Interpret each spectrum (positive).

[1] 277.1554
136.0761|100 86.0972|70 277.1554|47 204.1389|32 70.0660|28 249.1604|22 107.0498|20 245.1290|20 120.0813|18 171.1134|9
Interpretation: Ion C15H21N2O3+, likely [M+H]+ of C15H20N2O3; structure open. Class: Carboxylic acids and derivatives. Confidence 0.89. RT = 445 s.
Fragment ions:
70.0660 C4H8N+
86.0972 C5H12N+
107.0498 C7H7O+
120.0813 C8H10N+
136.0761 C8H10NO+
171.1134 C8H15N2O2+
204.1389 C13H18NO+ (C2H3NO2 lost)
245.1290 C14H17N2O2+ (CH4O lost)
249.1604 C14H21N2O2+ (CO lost)
277.1554 precursor

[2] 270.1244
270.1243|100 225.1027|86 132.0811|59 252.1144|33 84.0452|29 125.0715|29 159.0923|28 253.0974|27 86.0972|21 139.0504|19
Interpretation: The ion is C15H16N3O2+. Confidence 0.98. RT = 446 s.
Fragment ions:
84.0452 C4H6NO+
125.0715 C6H9N2O+
132.0811 C9H10N+
139.0504 C6H7N2O2+
159.0923 C10H11N2+
225.1027 C14H13N2O+ (CH3NO lost)
252.1144 C15H14N3O+ (H2O lost)
253.0974 C15H13N2O2+ (NH3 lost)
270.1243 precursor

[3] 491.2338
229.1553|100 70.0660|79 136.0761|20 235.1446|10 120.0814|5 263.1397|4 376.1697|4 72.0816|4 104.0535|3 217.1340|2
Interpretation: Ion C24H35N4O5S+, likely [M+H]+ of C24H34N4O5S; structure open. Class: Polypeptides. Confidence 0.95. RT = 448 s.
Candidates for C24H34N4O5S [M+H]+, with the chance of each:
0.19 CSCCC(N)C(=O)NC(Cc1ccccc1)C(=O)N1CCCC1C(=O)N1CCCC1C(=O)O (in silico)
0.81 something else
Fragment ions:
70.0660 C4H8N+
120.0814 C8H10N+
136.0761 C8H10NO+
229.1553 C11H21N2O3+
235.1446 C13H19N2O2+
263.1397 C14H19N2O3+

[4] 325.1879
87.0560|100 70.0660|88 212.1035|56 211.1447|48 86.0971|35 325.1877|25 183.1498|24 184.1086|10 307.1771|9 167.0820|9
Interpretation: Ion C15H25N4O4+, likely [M+H]+ of C15H24N4O4; structure open. Class: Carboxylic acids and derivatives. Confidence 0.95. RT = 454 s.
Fragment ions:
70.0660 C4H8N+
86.0971 C5H12N+
87.0560 C3H7N2O+
167.0820 C8H11N2O2+
183.1498 C10H19N2O+
184.1086 C8H14N3O2+
211.1447 C11H19N2O2+
212.1035 C9H14N3O3+
307.1771 C15H23N4O3+ (H2O lost)
325.1877 precursor

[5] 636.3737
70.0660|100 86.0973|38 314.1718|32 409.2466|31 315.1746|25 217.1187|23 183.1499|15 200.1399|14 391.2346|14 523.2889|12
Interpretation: Ion C30H50N7O8+, likely [M+H]+ of C30H49N7O8; structure open. Confidence 0.98. RT = 461 s.
Fragment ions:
70.0660 C4H8N+
86.0973 C5H12N+
183.1499 C10H19N2O+
200.1399 C9H18N3O2+
217.1187 C9H17N2O4+
314.1718 C14H24N3O5+
409.2466 C20H33N4O5+
523.2889 C24H39N6O7+

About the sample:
Species: Pseudomonas putida
Mass spectrometer: Q Exactive
Preparation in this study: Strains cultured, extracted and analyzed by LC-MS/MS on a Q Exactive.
Strain: PC2
Dataset: Tiny Earth JGI strains Batch 1
Accession: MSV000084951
